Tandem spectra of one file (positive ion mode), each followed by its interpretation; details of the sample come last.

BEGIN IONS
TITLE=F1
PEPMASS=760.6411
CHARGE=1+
261.221 3 C18H29O+
461.362 9 C29H49O4+
463.379 21 C29H51O4+
465.394 25 C29H53O4+
487.379 12 C31H51O4+
489.392 12 C31H53O4+
491.409 3 C31H55O4+
515.409 5 C33H55O4+
517.422 3 C33H57O4+
519.440 1 C33H59O4+
543.438 3 C35H59O4+
545.455 6 C35H61O4+
547.471 3 C35H63O4+
571.471 7 C37H63O4+ (loss of C10H23NO2)
573.486 22 C37H65O4+ (loss of C10H21NO2)
575.499 2
599.504 17 C39H67O4+ (loss of C8H19NO2)
601.518 2 C39H69O4+ (loss of C8H17NO2)
627.532 3 C41H71O4+ (loss of C6H15NO2)
725.606 3 C47H81O5+ (loss of H2O + NH3)
743.618 15 C47H83O6+ (loss of NH3)
760.642 100 C47H86NO6+ (precursor)
END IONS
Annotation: [M+NH4]+ of TG 44:4, C47H82O6 (rule-based lipid annotation). Observed at 9.0 min.

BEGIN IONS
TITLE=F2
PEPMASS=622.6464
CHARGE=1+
254.285 2 C17H36N+
268.299 13 C18H38N+
282.316 9 C19H40N+
286.312 2 C18H40NO+
300.332 2
340.360 3
340.375 1
354.374 6 C23H48NO+
368.378 2
604.639 28 C41H82NO+ (loss of H2O)
605.571 2
605.626 2 C41H81O2+ (loss of NH3)
622.648 100 C41H84NO2+ (precursor)
END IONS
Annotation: Ion C41H84NO2+, likely [M+H]+ of C41H83NO2; structure open. (p = 0.98). Observed at 9.0 min.
Candidates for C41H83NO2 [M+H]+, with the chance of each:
  CCCCCCCCCCCCCCCCCCCCCCC(=O)NC(C)C(O)CCCCCCCCCCCCCCC (in silico): 0.11
  something else: 0.89

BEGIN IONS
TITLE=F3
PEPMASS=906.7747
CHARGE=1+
277.215 3 C18H29O2+
339.289 1
435.349 1
467.373 2 C28H51O5+
491.372 8 C30H51O5+
533.421 1
561.480 1
575.494 2
577.516 30 C37H69O4+
578.521 1
589.481 17 C37H65O5+
606.479 1
615.497 31
617.527 1
633.497 3
747.612 17 C46H83O7+ (loss of C9H21NO)
788.678 1
853.728 6 C55H97O6+ (loss of 2 H2O + NH3)
871.734 34 C55H99O7+ (loss of H2O + NH3)
888.768 2 C55H102NO7+ (loss of H2O)
889.735 3
906.774 100 C55H104NO8+ (precursor)
END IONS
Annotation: Tentative composition C55H104NO8+. Observed at 8.8 min.

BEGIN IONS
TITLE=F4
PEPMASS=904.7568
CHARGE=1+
88.114 2
293.212 15 C18H29O3+
575.503 7 C37H67O4+
577.517 42 C37H69O4+
587.465 2
589.481 3
597.487 2
603.464 2
605.476 45 C37H65O6+
613.484 7
631.492 75 C39H67O6+
851.708 4 C55H95O6+ (loss of 2 H2O + NH3)
853.722 6
869.714 15
886.751 2
887.728 14 C55H99O8+ (loss of NH3)
904.760 100 C55H102NO8+ (precursor)
END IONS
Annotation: Composition C55H102NO8+; not identified further. Class: Glycerolipids. (p = 0.99). Observed at 9.0 min.

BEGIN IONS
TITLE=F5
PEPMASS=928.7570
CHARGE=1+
88.113 1
275.203 1
293.212 8 C18H29O3+
599.497 3
601.517 27
603.539 2 C39H71O4+
611.469 2
613.478 4 C37H66NaO5+
615.498 1
627.462 1
629.476 44 C37H66NaO6+
631.493 34
784.608 1
875.718 1
877.721 5
893.723 9
910.703 1
910.746 2 C55H101NNaO7+ (loss of H2O)
911.730 10 C55H100NaO8+ (loss of NH3)
928.759 100 C55H103NNaO8+ (precursor)
END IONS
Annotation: Composition C55H103NNaO8+; not identified further. This ion alone may not settle the call. (p = 0.96). Observed at 8.8 min.

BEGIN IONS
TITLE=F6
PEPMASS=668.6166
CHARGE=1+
339.279 8
339.295 12
369.336 21 C23H45O3+
383.313 4
395.320 22
397.369 6 C25H49O3+
563.495 14
633.581 100 C41H77O4+ (loss of H2O + NH3)
633.633 2
668.618 36 C41H82NO5+ (precursor)
END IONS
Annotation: Ion C41H82NO5+, likely [M+NH4]+ of C41H78O5; structure open. Class: Glycerolipids. (p = 0.96). Observed at 8.9 min.

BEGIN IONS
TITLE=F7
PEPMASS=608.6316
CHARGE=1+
254.281 2
268.301 24 C18H38N+
286.311 4 C18H40NO+
340.357 8 C22H46NO+
590.590 1
590.622 26 C40H80NO+ (loss of H2O)
590.665 1
591.504 1
591.608 3 C40H79O2+ (loss of NH3)
608.631 100 C40H82NO2+ (precursor)
END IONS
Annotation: Ion C40H82NO2+, likely [M+H]+ of C40H81NO2; structure open. Class: Fatty Acyls. (p = 1.00). Observed at 8.9 min.
Candidates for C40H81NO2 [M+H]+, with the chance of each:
  N-[(2S,3R)-3-hydroxyoctadecan-2-yl]docosanamide, CCCCCCCCCCCCCCCCCCCCCC(=O)NC(C)C(O)CCCCCCCCCCCCCCC: 0.30
  CCCCCCCCCCCCCCCCCCCCCC(=O)NC(CO)CCCCCCCCCCCCCCCC (in silico): 0.05
  something else: 0.65

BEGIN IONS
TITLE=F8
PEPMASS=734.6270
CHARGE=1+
261.221 3 C18H29O+
263.237 3 C18H31O+
407.316 4 C25H43O4+
409.332 3 C25H45O4+
435.347 43 C27H47O4+
437.363 59 C27H49O4+
439.378 15 C27H51O4+
461.362 9 C29H49O4+
463.376 7 C29H51O4+
489.394 21 C31H53O4+
491.410 3 C31H55O4+
517.425 14 C33H57O4+
519.439 7 C33H59O4+
545.457 10 C35H61O4+ (loss of C10H23NO2)
547.471 19 C35H63O4+ (loss of C10H21NO2)
573.488 14 C37H65O4+ (loss of C8H19NO2)
575.503 2
601.518 54 C39H69O4+ (loss of C6H15NO2)
629.548 6 C41H73O4+ (loss of C4H11NO2)
699.588 3 C45H79O5+ (loss of H2O + NH3)
717.602 13 C45H81O6+ (loss of NH3)
734.627 100 C45H84NO6+ (precursor)
END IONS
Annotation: triacylglycerol; TG 42:3; C45H80O6; [M+NH4]+. Observed at 9.0 min.

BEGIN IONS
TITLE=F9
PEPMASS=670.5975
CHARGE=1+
155.145 1
340.295 3
341.291 1
370.344 1
383.313 11
397.330 25 C24H45O4+
411.347 23 C25H47O4+
424.013 1
425.361 22 C26H49O4+
439.381 7
453.394 27 C28H53O4+
467.409 8 C29H55O4+
481.424 21 C30H57O4+ (loss of C10H23NO2)
495.441 5 C31H59O4+ (loss of C9H21NO2)
509.458 11 C32H61O4+ (loss of C8H19NO2)
523.458 1
537.485 23 C34H65O4+ (loss of C6H15NO2)
565.518 5 C36H69O4+ (loss of C4H11NO2)
635.591 8
653.598 3
668.469 1
670.597 100 C40H80NO6+ (precursor)
END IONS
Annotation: Lipid: TG 37:0 (C40H76O6, [M+NH4]+). Observed at 8.8 min.

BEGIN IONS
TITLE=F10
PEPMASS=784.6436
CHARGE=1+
135.115 1
184.073 2
261.222 2 C18H29O+
263.231 1
317.244 1
435.347 1 C27H47O4+
463.381 2
485.358 1
487.377 11 C31H51O4+
489.393 22 C31H53O4+
491.401 1
523.475 1
541.444 1
573.494 1
595.475 6 C39H63O4+ (loss of C10H23NO2)
597.483 15
599.494 1
599.521 1 C36H71O6+ (loss of C13H15N)
623.503 1 C41H67O4+ (loss of C8H19NO2)
749.613 1
767.618 13 C49H83O6+ (loss of NH3)
784.641 100 C49H86NO6+ (precursor)
END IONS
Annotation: Lipid: TG 46:6 (C49H82O6, [M+NH4]+). Observed at 8.8 min.

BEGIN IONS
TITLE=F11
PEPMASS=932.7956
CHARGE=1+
88.114 1
277.214 1
491.370 2 C37H47+
493.390 3 C30H53O5+
533.415 3
575.503 1 C37H67O4+
601.508 2 C38H67NO4+•
603.532 13 C39H71O4+
605.538 1
613.480 4
615.496 20 C39H67O5+
617.511 4 C39H69O5+
631.490 1 C39H67O6+
632.493 3
633.499 4 C38H67NO6+•
773.628 6 C48H85O7+ (loss of C9H21NO)
879.740 6 C57H99O6+ (loss of 2 H2O + NH3)
897.748 22 C57H101O7+ (loss of H2O + NH3)
914.770 1
915.741 1
915.772 2
932.790 100 C57H106NO8+ (precursor)
END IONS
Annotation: Composition C57H106NO8+; not identified further. Class: Glycerolipids. (p = 1.00). Observed at 8.9 min.

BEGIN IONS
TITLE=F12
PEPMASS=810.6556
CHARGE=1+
184.072 2 C9H12O4+•
463.383 3 C32H49NO+•
465.399 2 C32H51NO+•
489.393 6 C31H53O4+
491.412 2 C31H55O4+
495.436 5
513.395 5 C33H53O4+
515.408 4 C33H55O4+
517.426 2 C33H57O4+
523.470 7 C33H63O4+
537.446 11
549.485 2 C35H65O4+
551.495 2
565.485 10
577.514 4
593.518 3
595.477 2
597.485 3 C39H65O4+
599.501 14 C39H67O4+
649.530 2 C39H71NO6+•
793.633 8 C51H85O6+ (loss of NH3)
810.659 100 C51H88NO6+ (precursor)
END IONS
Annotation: Composition C51H88NO6+; not identified further. Class: Glycerolipids. (p = 0.97). Observed at 9.0 min.

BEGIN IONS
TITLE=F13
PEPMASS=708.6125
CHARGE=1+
263.237 4 C18H31O+
265.253 5 C18H33O+
407.316 5 C25H43O4+
409.331 100 C25H45O4+
411.347 51 C25H47O4+
435.347 64 C27H47O4+
437.363 6 C27H49O4+
463.378 6 C29H51O4+
491.409 5 C31H55O4+
519.441 4 C33H59O4+ (loss of C10H23NO2)
521.457 5 C33H61O4+ (loss of C10H21NO2)
547.471 6 C35H63O4+ (loss of C8H19NO2)
575.502 71 C37H67O4+ (loss of C6H15NO2)
603.534 72 C39H71O4+ (loss of C4H11NO2)
691.587 6 C43H79O6+ (loss of NH3)
708.611 57 C43H82NO6+ (precursor)
END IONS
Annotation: Lipid: TG 40:2 (C43H78O6, [M+NH4]+). Observed at 8.9 min.

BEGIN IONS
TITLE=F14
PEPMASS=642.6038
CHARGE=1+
313.272 9 C19H37O3+
341.303 56
355.284 2
369.338 13 C23H45O3+
607.566 100 C39H75O4+ (loss of H2O + NH3)
642.606 77 C39H80NO5+ (precursor)
END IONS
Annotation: Head-group and chain ions give diacylglycerol: DG 18:0_18:0, C39H76O5, [M+NH4]+. Observed at 8.8 min.

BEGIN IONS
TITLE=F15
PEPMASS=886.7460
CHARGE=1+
261.222 1
337.272 1
569.459 3 C37H61O4+
571.471 5 C37H63O4+
573.487 7 C37H65O4+
575.505 3 C37H67O4+
587.464 4 C37H63O5+
588.454 2
589.481 22 C37H65O5+
590.483 2
591.495 8 C37H67O5+
595.473 1
597.483 6
599.503 20 C39H67O4+
601.498 1
601.520 3 C39H69O4+
614.483 1
615.491 4
833.698 2 C55H93O5+ (loss of 2 H2O + NH3)
851.709 46 C55H95O6+ (loss of H2O + NH3)
869.713 7
886.743 100 C55H100NO7+ (precursor)
END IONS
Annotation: Tentative composition C55H100NO7+. Observed at 8.8 min.

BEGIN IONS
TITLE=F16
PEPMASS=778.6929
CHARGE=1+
88.078 1
88.113 26
221.049 1
409.329 1
425.337 1
473.330 2
479.362 1
505.391 1
519.439 13 C33H59O4+
521.455 3 C33H61O4+
547.473 19 C35H63O4+
549.482 2
575.501 11 C37H67O4+
577.508 2
577.534 1
579.525 2
601.516 1
725.624 1
743.609 2
743.634 2
761.614 1
778.687 100 C48H92NO6+ (precursor)
END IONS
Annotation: Composition C48H92NO6+; not identified further. Class: Glycerolipids. (p = 0.95). Observed at 8.8 min.

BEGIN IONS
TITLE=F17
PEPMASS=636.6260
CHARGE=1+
236.236 5
250.252 18 C17H32N+
252.271 2
264.269 32 C18H34N+
268.265 4 C17H34NO+
282.282 7
337.271 6
339.287 3
600.584 3
600.608 6 C41H78NO+ (loss of 2 H2O)
601.517 5
618.620 100 C41H80NO2+ (loss of H2O)
636.628 23 C41H82NO3+ (precursor)
END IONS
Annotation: ceramide; Cer 41:1;O2; C41H81NO3; [M+H]+. Only the total of carbons and double bonds is known. Observed at 8.7 min.

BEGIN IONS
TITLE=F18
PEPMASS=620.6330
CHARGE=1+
266.284 28 C18H36N+
284.295 4 C18H38NO+
354.372 10 C23H48NO+
602.622 35 C41H80NO+ (loss of H2O)
620.633 100 C41H82NO2+ (precursor)
END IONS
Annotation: Composition C41H82NO2+; not identified further. Class: Sphingolipids. (p = 1.00). Observed at 8.8 min.
Candidates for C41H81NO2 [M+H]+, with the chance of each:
  CCCCCCCCCCCCCC=CC(O)C(C)NC(=O)CCCCCCCCCCCCCCCCCCCCCC (in silico): 0.21
  something else: 0.79

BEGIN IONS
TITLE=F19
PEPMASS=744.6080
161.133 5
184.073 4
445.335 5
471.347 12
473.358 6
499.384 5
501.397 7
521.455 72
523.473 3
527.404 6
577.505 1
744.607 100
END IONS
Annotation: No annotation. Observed at 8.9 min.

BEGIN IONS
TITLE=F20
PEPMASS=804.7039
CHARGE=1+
88.114 20
313.275 2
493.426 10 C31H57O4+
505.390 2
519.436 2
521.458 8 C33H61O4+
531.404 4
547.470 12 C35H63O4+
549.483 5
573.487 18 C37H65O4+
575.502 100 C37H67O4+
577.519 5 C37H69O4+
601.517 20 C39H69O4+
603.532 9 C39H71O4+
787.641 12
END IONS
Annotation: Tentative composition C50H94NO6+. Observed at 9.0 min.

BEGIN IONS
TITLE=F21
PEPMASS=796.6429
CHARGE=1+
161.132 5 C12H17+
499.376 15 C32H51O4+
501.387 2
523.378 3 C34H51O4+
523.439 1
525.391 21 C34H53O4+
573.485 64 C37H65O4+
714.591 2
779.614 3
796.639 100 C50H86NO6+ (precursor)
END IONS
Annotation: Tentative composition C50H86NO6+. Observed at 9.0 min.

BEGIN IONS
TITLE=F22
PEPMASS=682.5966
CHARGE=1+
265.253 4 C18H33O+
383.316 69 C23H43O4+
409.331 81 C25H45O4+
411.347 13 C25H47O4+
437.362 27 C27H49O4+
439.377 8 C27H51O4+
465.393 25 C29H53O4+
467.408 4 C29H55O4+
493.425 45 C31H57O4+ (loss of C10H23NO2)
495.442 5 C31H59O4+ (loss of C10H21NO2)
521.456 26 C33H61O4+ (loss of C8H19NO2)
549.488 25 C35H65O4+ (loss of C6H15NO2)
577.518 65 C37H69O4+ (loss of C4H11NO2)
665.569 3 C41H77O6+ (loss of NH3)
682.596 100 C41H80NO6+ (precursor)
END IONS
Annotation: triacylglycerol; TG 38:1; C41H76O6; [M+NH4]+. Sum composition; the individual chains are not resolved. Observed at 8.7 min.

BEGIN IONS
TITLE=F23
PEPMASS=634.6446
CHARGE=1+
266.285 21 C18H36N+
268.301 4 C18H38N+
284.296 3 C18H38NO+
294.316 2 C20H40N+
340.361 1
368.390 7 C24H50NO+
616.637 33 C42H82NO+ (loss of H2O)
634.650 100 C42H84NO2+ (precursor)
END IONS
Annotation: Composition C42H84NO2+; not identified further. (p = 1.00). Observed at 8.9 min.

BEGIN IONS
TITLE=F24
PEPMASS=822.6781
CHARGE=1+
88.115 2
489.366 1
521.383 15 C31H53O6+
522.448 2
523.402 24 C31H55O6+
525.413 11 C31H57O6+
535.401 2 C32H55O6+
535.481 2
549.411 2 C33H57O6+
549.485 2 C35H65O4+
577.521 2 C37H69O4+
598.482 2
603.533 25 C39H71O4+
605.542 3 C38H71NO4+•
661.536 3 C41H73O6+ (loss of C8H19NO2)
737.574 2
763.535 2
773.622 3
773.645 2
787.673 7 C49H89NO6+•
805.660 3 C49H89O8+ (loss of NH3)
822.677 100 C49H92NO8+ (precursor)
END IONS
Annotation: Composition C49H92NO8+; not identified further. Class: Glycerolipids. (p = 0.93). Observed at 8.7 min.

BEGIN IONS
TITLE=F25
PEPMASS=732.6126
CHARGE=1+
261.220 2 C18H29O+
263.237 1
289.254 1
407.314 3 C25H43O4+
409.330 5 C25H45O4+
433.330 15 C27H45O4+
435.347 29 C27H47O4+
437.362 20 C27H49O4+
461.362 2 C29H49O4+
487.377 3 C31H51O4+
489.391 1
515.411 2 C33H55O4+
517.426 2 C33H57O4+
519.442 1
543.440 1 C35H59O4+ (loss of C10H23NO2)
545.456 4 C35H61O4+ (loss of C10H21NO2)
571.470 2 C37H63O4+ (loss of C8H19NO2)
599.503 34 C39H67O4+ (loss of C6H15NO2)
627.533 8 C41H71O4+ (loss of C4H11NO2)
697.576 3 C45H77O5+ (loss of H2O + NH3)
715.586 16 C45H79O6+ (loss of NH3)
732.612 100 C45H82NO6+ (precursor)
END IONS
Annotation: [M+NH4]+ of TG 42:4, C45H78O6 (rule-based lipid annotation). Observed at 8.7 min.

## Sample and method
Source: Homo sapiens
Study design: Study of how chronic exercise training and an acute exercise session affect metabolic risk factors and adipose tissue in overweight adults. Adipose tissue was sampled before and one hour after a 1 h exercise session. Pooled plasma, lipid standards and experiment pools serve as controls.
Sample: method: QTOF positive mode; treatment: before acute exercise; material: subcutaneous adipose tissue
Study: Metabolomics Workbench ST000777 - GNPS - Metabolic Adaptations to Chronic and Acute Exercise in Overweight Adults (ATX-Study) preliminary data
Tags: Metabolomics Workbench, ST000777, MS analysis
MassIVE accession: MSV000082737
